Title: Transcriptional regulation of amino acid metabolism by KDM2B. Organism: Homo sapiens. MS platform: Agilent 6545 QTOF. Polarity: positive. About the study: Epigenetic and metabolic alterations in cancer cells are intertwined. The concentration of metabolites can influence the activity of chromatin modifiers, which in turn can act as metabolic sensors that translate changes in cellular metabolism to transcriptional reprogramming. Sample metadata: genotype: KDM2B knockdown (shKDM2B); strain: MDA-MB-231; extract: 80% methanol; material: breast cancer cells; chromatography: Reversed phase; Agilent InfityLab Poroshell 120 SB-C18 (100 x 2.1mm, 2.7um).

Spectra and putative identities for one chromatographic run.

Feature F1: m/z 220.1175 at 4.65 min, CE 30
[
(90.0557 999) = C3H8NO2+
(202.1084 382) = C9H16NO4+
(220.1165 331) = C9H18NO5+ (precursor)
(184.0962 270)
(116.0345 176) = C4H6NO3+
(103.0760 95) = C5H11O2+
(72.0453 69) = C3H6NO+
(98.0241 50) = C4H4NO2+
(124.0757 43) = C7H10NO+
(142.0865 42) = C7H12NO2+
(85.0653 37) = C5H9O+
(174.1115 37)
(69.0707 35) = C5H9+
]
C9H17NO5, seen as [M+H]+. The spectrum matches pantothenic acid, CC(C)(CO)C(O)C(=O)NCCC(=O)O (MSI level 2). A positional isomer or stereoisomer could give the same spectrum.

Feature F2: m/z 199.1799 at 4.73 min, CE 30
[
(74.0971 999) = C4H12N+
(199.1809 692) = C11H23N2O+ (precursor)
(100.0760 398) = C5H10NO+
(58.0659 132) = C3H8N+
(69.0707 105) = C5H9+
(140.1441 104) = C9H18N+
(72.0452 90) = C3H6NO+
(83.0862 83) = C6H11+
(121.1023 71) = C9H13+
(106.9641 68)
(81.0707 63) = C6H9+
(97.0654 57) = C6H9O+
(95.0863 48) = C7H11+
(89.9406 45)
]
C11H23N2O+; most likely C11H22N2O as [M+H]+. No structure assigned.
Structure candidates for C11H22N2O [M+H]+, most likely first: 3-cyclohexyl-1,1-diethylurea, CCN(CC)C(=O)NC1CCCCC1 0.20 | other 0.80

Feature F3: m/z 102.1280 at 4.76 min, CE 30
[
(102.1286 999) = C6H16N+ (precursor)
(74.0971 135) = C4H12N+
(85.0289 105)
(58.0660 71) = C3H8N+
(72.0817 31) = C4H10N+
(60.0453 28)
(87.0689 19)
(56.0502 18)
(57.0345 16)
(84.0454 12)
(55.0551 5)
]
C6H16N+; most likely C6H15N as [M+H]+. No structure assigned.
Structure candidates for C6H15N [M+H]+, most likely first: Triethylamine, CCN(CC)CC 0.52 | hexylamine, CCCCCCN 0.05 | other 0.43

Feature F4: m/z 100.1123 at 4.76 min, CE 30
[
(83.0862 999) = C6H11+
(55.0552 990) = C4H7+
(58.0295 842)
(69.0342 407)
(72.0452 324)
(56.0502 293) = C3H6N+
(82.0656 189)
(71.0499 123)
(98.0607 117)
]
Composition C6H14N+; not identified further.

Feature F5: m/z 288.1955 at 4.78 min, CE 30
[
(119.0853 999) = C9H11+
(135.0805 251) = C9H11O+
(107.0493 200) = C7H7O+
(86.0970 151)
(185.1643 137)
(72.0817 132)
(95.0493 85) = C6H7O+
(189.1244 52)
(150.0761 39)
(176.8029 35)
(65.0390 31)
]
C18H26NO2+; most likely C18H22O2 as [M+NH4]+. No structure assigned.
Structure candidates for C18H22O2 [M+NH4]+, most likely first: Dicumyl peroxide, CC(C)(OOC(C)(C)c1ccccc1)c1ccccc1 0.10 | other 0.90

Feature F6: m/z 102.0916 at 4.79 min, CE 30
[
(74.0971 999) = C4H12N+
(85.0288 615)
(58.0660 506) = C3H8N+
(60.0451 195) = C2H6NO+
(72.0818 189) = C4H10N+
(87.0682 126)
(56.0502 115) = C3H6N+
(84.0447 99)
(57.0709 94) = C4H9+
(55.0551 59) = C4H7+
]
Composition C5H12NO+; not identified further.

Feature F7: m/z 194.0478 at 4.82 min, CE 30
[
(130.0496 999) = C5H8NO3+
(84.0448 250) = C4H6NO+
(135.0446 213)
(147.9660 198)
(74.0246 168) = C2H4NO2+
(166.0525 118)
(58.0660 116) = C3H8N+
(89.9407 108)
(103.9397 93)
(107.9511 74)
(75.0273 60)
(89.0605 59) = C4H9O2+
(102.0555 55) = C4H8NO2+
(176.1427 53)
]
C6H12NO4S+; most likely C6H11NO4S as [M+H]+. No structure assigned. Likely class: Carboxylic acids and derivatives.

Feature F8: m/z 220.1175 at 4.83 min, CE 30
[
(90.0556 999) = C3H8NO2+
(220.1154 364)
(202.1076 340) = C9H16NO4+
(116.0342 185) = C4H6NO3+
(184.0983 183) = C9H14NO3+
(97.0654 179) = C6H9O+
(161.0967 170)
(185.0807 147) = C9H13O4+
(137.1071 111)
(167.1068 104)
(115.0753 104) = C6H11O2+
(72.0452 86) = C3H6NO+
(58.0659 85) = C3H8N+
(141.0008 78)
]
Composition C9H18NO5+; not identified further.

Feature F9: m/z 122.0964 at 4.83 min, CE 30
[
(122.0968 999) = C8H12N+ (precursor)
(80.0503 39) = C5H6N+
(79.0550 26) = C6H7+
(95.0502 20)
(94.0656 19) = C6H8N+
(90.9037 16)
(96.0450 16)
(70.0273 8)
]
Composition C8H12N+; not identified further.
Structure candidates for C8H11N [M+H]+, most likely first: 2,4,6-Trimethylpyridine, Cc1cc(C)nc(C)c1 0.43 | other 0.57

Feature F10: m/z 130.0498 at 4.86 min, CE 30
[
(84.0454 999) = C4H6NO+
(130.0494 290) = C5H8NO3+ (precursor)
(86.0060 75)
(84.9605 62)
]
Composition C5H8NO3+; not identified further.
Structure candidates, most likely first: glutamic acid, NC(CCC(=O)O)C(=O)O as [M+H-H2O]+ 0.30 | Pyroglutamic acid, O=C1CCC(C(=O)O)N1 as [M+H]+ 0.18 | 4-hydroxy-2,3-dihydro-1H-pyrrole-2-carboxylic acid, O=C(O)C1CC(O)=CN1 as [M+H]+ 0.06 | 1-formylazetidine-2-carboxylic acid, O=CN1CCC1C(=O)O as [M+H]+ 0.03 | other 0.43

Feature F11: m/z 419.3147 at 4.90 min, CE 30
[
(71.0863 999) = C5H11+
(149.0232 848) = C8H5O3+
(85.1018 621) = C6H13+
(57.0709 461) = C4H9+
(167.0351 43) = C8H7O4+
(150.0273 39)
]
Precursor ion composition C26H43O4+; no structure assigned.

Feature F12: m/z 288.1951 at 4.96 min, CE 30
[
(119.0863 999) = C9H11+
(135.0802 342) = C9H11O+
(107.0501 201) = C7H7O+
(95.0493 92) = C6H7O+
(91.0551 65) = C7H7+
(70.0662 58)
(86.0978 41)
(92.9763 39)
]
C18H26NO2+; most likely C18H22O2 as [M+NH4]+. No structure assigned.
Structure candidates for C18H22O2 [M+NH4]+, most likely first: Dicumyl peroxide, CC(C)(OOC(C)(C)c1ccccc1)c1ccccc1 0.10 | other 0.90

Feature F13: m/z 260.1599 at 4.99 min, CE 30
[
(101.0717 999) = C4H9N2O+
(132.1016 671) = C6H14NO2+
(86.0969 597) = C5H12N+
(129.0661 409) = C5H9N2O2+
(203.1388 101) = C9H19N2O3+
(69.9989 42)
]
C11H22N3O4+; most likely C11H21N3O4 as [M+H]+. No structure assigned.

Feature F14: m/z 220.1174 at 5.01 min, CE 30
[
(90.0558 999) = C3H8NO2+
(97.0654 619) = C6H9O+
(202.1082 441) = C9H16NO4+
(137.1071 423)
(115.0753 420) = C6H11O2+
(185.0807 389) = C9H13O4+
(167.1068 337)
(161.0967 324)
(125.0595 246) = C7H9O2+
(184.0983 234) = C9H14NO3+
(143.0703 208) = C7H11O3+
(57.0709 204) = C4H9+
(141.0008 203)
(58.0659 193) = C3H8N+
]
Composition C9H18NO5+; not identified further.
Structure candidates for C9H17NO5 [M+H]+, most likely first: pantothenic acid, CC(C)(CO)C(O)C(=O)NCCC(=O)O 0.22 | other 0.78

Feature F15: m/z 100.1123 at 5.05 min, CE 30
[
(83.0861 999) = C6H11+
(58.0295 758)
(55.0552 734) = C4H7+
(69.0343 380)
(72.0452 225)
(82.0656 223)
(56.0502 163) = C3H6N+
(71.0499 156)
(98.0607 120)
(59.0498 96)
]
C6H14N+; most likely C6H13N as [M+H]+. No structure assigned.
Structure candidates for C6H13N [M+H]+, most likely first: Cyclohexylamine, NC1CCCCC1 0.27 | other 0.73

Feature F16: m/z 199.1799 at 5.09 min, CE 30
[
(74.0971 999) = C4H12N+
(199.1808 655) = C11H23N2O+ (precursor)
(100.0759 361) = C5H10NO+
(72.0452 112) = C3H6NO+
(111.1176 105) = C8H15+
(69.0707 104) = C5H9+
(58.0659 101) = C3H8N+
(140.1441 94) = C9H18N+
(83.0862 89) = C6H11+
(152.9700 88)
(106.9641 84)
(81.0707 62) = C6H9+
(182.1919 59)
(95.0863 57) = C7H11+
]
C11H23N2O+; most likely C11H22N2O as [M+H]+. No structure assigned.
Structure candidates for C11H22N2O [M+H]+, most likely first: 3-cyclohexyl-1,1-diethylurea, CCN(CC)C(=O)NC1CCCCC1 0.16 | other 0.84

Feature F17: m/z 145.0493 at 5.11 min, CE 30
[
(99.0443 999) = C5H7O2+
(56.9590 498)
(96.8996 487)
]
Composition C6H9O4+; not identified further. Possibly formed in the source.

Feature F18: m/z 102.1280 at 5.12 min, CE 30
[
(102.1286 999) = C6H16N+ (precursor)
(74.0971 146) = C4H12N+
(85.0289 83)
(58.0659 64) = C3H8N+
(60.0451 34)
(72.0816 30) = C4H10N+
(57.0710 22) = C4H9+
(56.0502 19)
(87.0682 19)
(55.0551 9) = C4H7+
(84.0447 8)
]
C6H16N+; most likely C6H15N as [M+H]+. No structure assigned.
Structure candidates for C6H15N [M+H]+, most likely first: Triethylamine, CCN(CC)CC 0.52 | hexylamine, CCCCCCN 0.05 | other 0.43

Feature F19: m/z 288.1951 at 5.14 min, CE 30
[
(119.0853 999) = C9H11+
(135.0803 340) = C9H11O+
(261.0533 226)
(107.0490 210) = C7H7O+
(95.0493 99) = C6H7O+
(279.0649 60)
(88.0762 39)
(155.0455 37)
(218.2484 33)
]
Composition C18H26NO2+; not identified further.

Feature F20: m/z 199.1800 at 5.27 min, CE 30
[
(74.0971 999) = C4H12N+
(199.1807 691) = C11H23N2O+ (precursor)
(100.0760 324) = C5H10NO+
(58.0659 112) = C3H8N+
(72.0452 98) = C3H6NO+
(106.9641 86)
(140.1441 80) = C9H18N+
(83.0862 77) = C6H11+
(121.1011 74) = C9H13+
(69.0707 63) = C5H9+
(152.9700 59)
(181.0866 55)
(139.0755 53)
(111.0810 50) = C7H11O+
]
C11H23N2O+; most likely C11H22N2O as [M+H]+. No structure assigned. Likely class: Organic carbonic acids and derivatives.
Structure candidates for C11H22N2O [M+H]+, most likely first: 3-cyclohexyl-1,1-diethylurea, CCN(CC)C(=O)NC1CCCCC1 0.16 | other 0.84

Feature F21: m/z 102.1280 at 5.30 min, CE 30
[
(102.1286 999) = C6H16N+ (precursor)
(74.0971 142) = C4H12N+
(58.0660 75) = C3H8N+
(85.0289 62)
(72.0814 24) = C4H10N+
(87.0683 23)
(60.0452 23)
(57.0709 18) = C4H9+
(56.0502 13)
(84.0454 12)
(55.0551 11) = C4H7+
]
C6H16N+; most likely C6H15N as [M+H]+. No structure assigned. Likely class: Organonitrogen compounds.
Structure candidates for C6H15N [M+H]+, most likely first: Triethylamine, CCN(CC)CC 0.52 | hexylamine, CCCCCCN 0.05 | other 0.43

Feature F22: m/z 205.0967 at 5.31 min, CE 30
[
(188.0705 999) = C11H10NO2+
(146.0606 346) = C9H8NO+
(128.9510 66)
(159.0910 57)
(144.0804 53) = C10H10N+
(189.0748 52)
]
C11H12N2O2, seen as [M+H]+. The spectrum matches Tryptophan, NC(Cc1c[nH]c2ccccc12)C(=O)O (MSI level 2). The isomer O=C(O)CNCc1c[nH]c2ccccc12 fits about as well.

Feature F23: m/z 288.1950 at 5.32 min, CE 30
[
(119.0853 999) = C9H11+
(135.0803 355) = C9H11O+
(107.0502 237) = C7H7O+
(70.9370 75)
(95.0502 66) = C6H7O+
(91.0543 50) = C7H7+
(93.8670 43)
(141.9874 40)
(181.1629 40)
(145.0729 38)
]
C18H26NO2+; most likely C18H22O2 as [M+NH4]+. No structure assigned.
Structure candidates for C18H22O2 [M+NH4]+, most likely first: Dicumyl peroxide, CC(C)(OOC(C)(C)c1ccccc1)c1ccccc1 0.10 | other 0.90

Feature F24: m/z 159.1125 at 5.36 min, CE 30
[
(72.0452 999) = C3H6NO+
(114.0554 470) = C5H8NO2+
(159.1120 276) = C7H15N2O2+ (precursor)
(113.0602 42) = C6H9O2+
]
Composition C7H15N2O2+; not identified further. Possibly formed in the source.

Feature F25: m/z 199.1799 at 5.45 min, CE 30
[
(74.0971 999) = C4H12N+
(199.1806 604) = C11H23N2O+ (precursor)
(100.0759 382) = C5H10NO+
(72.0452 113) = C3H6NO+
(58.0659 102) = C3H8N+
(83.0862 102) = C6H11+
(106.9641 91)
(139.0755 81)
(140.1441 76) = C9H18N+
(152.9682 76)
(69.0707 73) = C5H9+
(111.1176 68) = C8H15+
(81.0707 65) = C6H9+
(107.0859 62) = C8H11+
]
C11H23N2O+; most likely C11H22N2O as [M+H]+. No structure assigned.
Structure candidates for C11H22N2O [M+H]+, most likely first: 3-cyclohexyl-1,1-diethylurea, CCN(CC)C(=O)NC1CCCCC1 0.16 | other 0.84

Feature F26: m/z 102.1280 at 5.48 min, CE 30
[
(102.1286 999) = C6H16N+ (precursor)
(74.0971 137) = C4H12N+
(58.0660 65) = C3H8N+
(85.0289 58)
(72.0817 24) = C4H10N+
(60.0453 23)
(87.0683 20)
(57.0709 13) = C4H9+
(56.0502 12)
(84.0454 9)
(55.0551 7) = C4H7+
]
C6H16N+; most likely C6H15N as [M+H]+. No structure assigned. Likely class: Organonitrogen compounds.
Structure candidates for C6H15N [M+H]+, most likely first: Triethylamine, CCN(CC)CC 0.52 | hexylamine, CCCCCCN 0.05 | other 0.43

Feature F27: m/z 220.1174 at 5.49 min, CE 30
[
(97.0650 999) = C6H9O+
(167.1056 893)
(90.0556 731)
(185.0807 636) = C9H13O4+
(125.0608 598) = C7H9O2+
(115.0753 581) = C6H11O2+
(137.1071 471)
(157.0870 428) = C8H13O3+
(161.0967 397)
(176.0694 296)
(58.0659 290)
(139.0755 279) = C8H11O2+
(57.0709 267) = C4H9+
(143.0703 253) = C7H11O3+
]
Composition C9H18NO5+; not identified further.

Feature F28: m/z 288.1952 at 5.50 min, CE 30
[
(119.0864 999) = C9H11+
(135.0803 369) = C9H11O+
(107.0490 206) = C7H7O+
(95.0502 71) = C6H7O+
(120.0887 61)
(235.9924 41)
(189.2157 38)
]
C18H26NO2+; most likely C18H22O2 as [M+NH4]+. No structure assigned. Likely class: Benzene and substituted derivatives.
Structure candidates for C18H22O2 [M+NH4]+, most likely first: Dicumyl peroxide, CC(C)(OOC(C)(C)c1ccccc1)c1ccccc1 0.10 | other 0.90

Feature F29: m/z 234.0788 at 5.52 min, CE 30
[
(188.0751 999) = C8H14NO2S+
(86.0969 363) = C5H12N+
(130.0860 176) = C6H12NO2+
(84.0812 151) = C5H10N+
(142.0693 77) = C7H12NS+
(97.0654 61) = C6H9O+
(115.0753 52) = C6H11O2+
(199.0956 50)
(179.1061 48)
(217.1062 46)
(153.0903 44)
(157.0870 41) = C8H13O3+
(57.0709 40) = C4H9+
(105.0011 39)
]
C9H16NO4S+; most likely C9H15NO4S as [M+H]+. No structure assigned.
Structure candidates for C9H15NO4S [M+H]+, most likely first: CC(C)CC1(C(=O)O)NC(C(=O)O)CS1 (in silico) 0.15 | other 0.85

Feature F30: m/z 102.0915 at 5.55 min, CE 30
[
(74.0971 999) = C4H12N+
(58.0660 514) = C3H8N+
(85.0289 426)
(72.0818 181) = C4H10N+
(57.0710 130) = C4H9+
(60.0451 118) = C2H6NO+
(87.0682 112)
(56.0502 100) = C3H6N+
(55.0551 92) = C4H7+
(84.0447 75)
(59.0498 44) = C3H7O+
]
Composition C5H12NO+; not identified further.

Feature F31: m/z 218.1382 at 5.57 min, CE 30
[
(165.0908 999) = C10H13O2+
(141.0008 805)
(173.0811 778) = C8H13O4+
(183.1026 638) = C10H15O3+
(155.0712 626) = C8H11O3+
(130.0326 601)
(111.0444 594) = C6H7O2+
(137.1071 459)
(175.1226 439)
(107.0848 364)
(86.0970 351)
(129.0704 340) = C10H9+
(97.0654 330) = C6H9O+
]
Composition C10H20NO4+; not identified further.

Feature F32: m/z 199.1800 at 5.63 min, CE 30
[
(74.0974 999) = C4H12N+
(199.1805 586) = C11H23N2O+ (precursor)
(100.0766 313) = C5H10NO+
(106.9648 116)
(72.0450 113) = C3H6NO+
(58.0663 101)
(83.0869 89)
(152.9700 73)
(69.0707 72) = C5H9+
(182.1919 69)
(140.1441 66) = C9H18N+
(93.0707 60) = C7H9+
(95.0863 60) = C7H11+
(81.0707 58) = C6H9+
]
C11H23N2O+; most likely C11H22N2O as [M+H]+. No structure assigned.
Structure candidates for C11H22N2O [M+H]+, most likely first: 3-cyclohexyl-1,1-diethylurea, CCN(CC)C(=O)NC1CCCCC1 0.16 | other 0.84

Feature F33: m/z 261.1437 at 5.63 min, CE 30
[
(86.0970 999) = C5H12N+
(132.1017 741) = C6H14NO2+
(198.1130 250) = C10H16NO3+
(84.0447 226) = C4H6NO+
(244.1184 206) = C11H18NO5+
(130.0494 180) = C5H8NO3+
(261.1468 69) = C11H21N2O5+ (precursor)
(170.1177 33) = C9H16NO2+
]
gamma-Glutamylleucine, C11H20N2O5, [M+H]+, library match (level 2). SMILES CC(C)CC(NC(=O)CCC(N)C(=O)O)C(=O)O No standard was run, so an isomer is possible.
